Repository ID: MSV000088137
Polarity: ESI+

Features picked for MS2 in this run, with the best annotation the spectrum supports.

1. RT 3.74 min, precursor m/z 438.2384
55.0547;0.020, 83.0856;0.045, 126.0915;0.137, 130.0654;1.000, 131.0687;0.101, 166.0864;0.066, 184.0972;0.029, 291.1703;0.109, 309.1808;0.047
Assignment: C25H32N3O4+; most likely C25H31N3O4 as [M+H]+. No structure assigned. Confidence 0.75.
Peaks:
83.0856 C6H11+
126.0915 C7H12NO+
130.0654 C9H8N+
166.0864 C9H12NO2+
291.1703 C16H23N2O3+
309.1808 C16H25N2O4+

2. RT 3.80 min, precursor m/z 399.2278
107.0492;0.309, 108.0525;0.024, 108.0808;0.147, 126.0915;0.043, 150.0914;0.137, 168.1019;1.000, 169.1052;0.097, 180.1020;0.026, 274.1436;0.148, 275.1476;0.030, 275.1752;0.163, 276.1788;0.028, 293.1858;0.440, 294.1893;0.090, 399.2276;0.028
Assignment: C23H31N2O4+; most likely C23H30N2O4 as [M+H]+. No structure assigned. Confidence 0.85.
Peaks:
107.0492 C7H7O+
108.0808 C7H10N+
126.0915 C7H12NO+
150.0914 C9H12NO+
168.1019 C9H14NO2+
274.1436 C16H20NO3+
275.1752 C16H23N2O2+
293.1858 C16H25N2O3+
399.2276 precursor

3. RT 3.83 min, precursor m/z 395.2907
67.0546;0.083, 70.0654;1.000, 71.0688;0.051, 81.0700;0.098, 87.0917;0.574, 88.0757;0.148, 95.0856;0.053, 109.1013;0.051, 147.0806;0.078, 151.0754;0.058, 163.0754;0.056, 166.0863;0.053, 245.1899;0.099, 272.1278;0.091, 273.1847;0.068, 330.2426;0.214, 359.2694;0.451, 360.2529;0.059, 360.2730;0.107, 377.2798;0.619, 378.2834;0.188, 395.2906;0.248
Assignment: C22H39N2O4+; most likely C22H38N2O4 as [M+H]+. No structure assigned. Confidence 0.84.
Peaks:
67.0546 C5H7+
70.0654 C4H8N+
81.0700 C6H9+
87.0917 C4H11N2+
88.0757 C4H10NO+
95.0856 C7H11+
109.1013 C8H13+
147.0806 C10H11O+
151.0754 C9H11O2+
163.0754 C10H11O2+
166.0863 C9H12NO2+
245.1899 C17H25O+
330.2426 C21H32NO2+ (loss of CH7NO2)
359.2694 C22H35N2O2+ (loss of 2 H2O)
360.2529 C22H34NO3+ (loss of H2O + NH3)
377.2798 C22H37N2O3+ (loss of H2O)
395.2906 precursor

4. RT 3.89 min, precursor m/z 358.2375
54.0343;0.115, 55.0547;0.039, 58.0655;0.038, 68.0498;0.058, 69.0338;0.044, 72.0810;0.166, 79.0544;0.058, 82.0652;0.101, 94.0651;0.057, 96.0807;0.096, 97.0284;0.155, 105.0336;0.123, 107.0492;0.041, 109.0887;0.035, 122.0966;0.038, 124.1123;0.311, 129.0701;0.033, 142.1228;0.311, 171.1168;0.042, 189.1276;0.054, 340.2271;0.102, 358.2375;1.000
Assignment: Neutral formula C22H31NO3 ([M+H]+); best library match oxybutynin, SMILES CCN(CC)CC#CCOC(=O)C(O)(c1ccccc1)C1CCCCC1. Compound class: Benzene and substituted derivatives.
Peaks:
54.0343 C3H4N+
55.0547 C4H7+
58.0655 C3H8N+
68.0498 C4H6N+
69.0338 C4H5O+
72.0810 C4H10N+ (*N(CC)CC)
79.0544 C6H7+
82.0652 C5H8N+
94.0651 C6H8N+
96.0807 C6H10N+
97.0284 C5H5O2+
105.0336 C7H5O+
107.0492 C7H7O+
122.0966 C8H12N+
124.1123 C8H14N+ (*CC#CCN(CC)CC)
129.0701 C10H9+
142.1228 C8H16NO+ (*OCC#CCN(CC)CC)
171.1168 C13H15+
189.1276 C13H17O+ (*C(O)(c1ccccc1)C1CCCCC1)
340.2271 C22H30NO2+ (loss of H2O)
358.2375 precursor

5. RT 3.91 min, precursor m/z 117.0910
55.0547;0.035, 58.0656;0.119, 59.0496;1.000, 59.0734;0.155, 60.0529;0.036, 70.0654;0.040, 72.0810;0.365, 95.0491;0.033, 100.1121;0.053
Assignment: Composition C6H13O2+; not identified further. Confidence 1.00.
Peaks:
59.0496 C3H7O+ (loss of C3H6O)

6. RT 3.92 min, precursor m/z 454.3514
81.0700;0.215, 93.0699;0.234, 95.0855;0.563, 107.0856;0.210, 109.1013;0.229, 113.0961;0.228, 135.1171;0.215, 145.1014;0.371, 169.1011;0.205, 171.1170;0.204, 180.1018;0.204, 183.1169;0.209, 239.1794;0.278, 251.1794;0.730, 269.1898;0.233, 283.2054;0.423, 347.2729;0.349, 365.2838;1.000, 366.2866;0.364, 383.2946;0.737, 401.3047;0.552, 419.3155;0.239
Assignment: Composition C26H48NO5+; not identified further. Likely class: Steroids and steroid derivatives. Confidence 0.97.
Peaks:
81.0700 C6H9+
93.0699 C7H9+
95.0855 C7H11+
107.0856 C8H11+
109.1013 C8H13+
113.0961 C7H13O+
135.1171 C10H15+
145.1014 C11H13+
169.1011 C13H13+
171.1170 C13H15+
180.1018 C10H14NO2+
183.1169 C14H15+
239.1794 C18H23+
365.2838 C26H37O+ (loss of H11NO4)
383.2946 C26H39O2+ (loss of H9NO3)
401.3047 C26H41O3+ (loss of 2 H2O + NH3)
419.3155 C26H43O4+ (loss of H2O + NH3)

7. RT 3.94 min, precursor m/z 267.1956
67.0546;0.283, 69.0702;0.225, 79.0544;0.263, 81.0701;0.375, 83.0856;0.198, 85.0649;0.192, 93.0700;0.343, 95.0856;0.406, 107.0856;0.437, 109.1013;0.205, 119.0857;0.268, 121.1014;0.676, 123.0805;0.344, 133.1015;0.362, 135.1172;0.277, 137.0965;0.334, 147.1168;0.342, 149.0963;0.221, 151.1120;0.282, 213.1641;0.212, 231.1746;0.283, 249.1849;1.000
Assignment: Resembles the [M+H-H2O]+ spectrum of FA 18:2;O3 (m/z 311.2217); the precursor differs by -C2H4O. Ion formula C16H27O3+. Treat the relationship as a lead only.
Peaks:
67.0546 C5H7+
69.0702 C5H9+
79.0544 C6H7+
81.0701 C6H9+
83.0856 C6H11+
93.0700 C7H9+
95.0856 C7H11+
107.0856 C8H11+
109.1013 C8H13+
119.0857 C9H11+
121.1014 C9H13+
123.0805 C8H11O+
133.1015 C10H13+
135.1172 C10H15+
137.0965 C9H13O+
147.1168 C11H15+
149.0963 C10H13O+
151.1120 C10H15O+
213.1641 C16H21+ (loss of 3 H2O)
231.1746 C16H23O+ (loss of 2 H2O)
249.1849 C16H25O2+ (loss of H2O)

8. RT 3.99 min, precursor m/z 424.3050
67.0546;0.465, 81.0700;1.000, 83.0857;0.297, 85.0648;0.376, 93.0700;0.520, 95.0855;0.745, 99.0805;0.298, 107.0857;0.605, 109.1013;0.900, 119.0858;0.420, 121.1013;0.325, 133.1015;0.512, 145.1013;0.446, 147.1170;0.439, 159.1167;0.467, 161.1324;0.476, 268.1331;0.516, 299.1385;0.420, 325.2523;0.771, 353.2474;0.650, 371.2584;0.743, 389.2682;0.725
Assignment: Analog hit: 12-Ketolithocholic acid | CC(CCC(=O)O)C1CCC2C3CCC4CC(O)CCC4(C)C3CC(=O)C12C | [M+NH4]+ | delta +15.9949 | +O. Likely C24H38O5, observed as [M+NH4]+. The formula is firmer than the structure.
Peaks:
67.0546 C5H7+
81.0700 C6H9+
83.0857 C6H11+
85.0648 C5H9O+
93.0700 C7H9+
95.0855 C7H11+
99.0805 C6H11O+
107.0857 C8H11+
109.1013 C8H13+
119.0858 C9H11+
121.1013 C9H13+
133.1015 C10H13+
145.1013 C11H13+
147.1170 C11H15+
159.1167 C12H15+
161.1324 C12H17+
325.2523 C23H33O+ (loss of CH9NO4)
353.2474 C24H33O2+ (loss of H9NO3)
371.2584 C24H35O3+ (loss of 2 H2O + NH3)
389.2682 C24H37O4+ (loss of H2O + NH3)
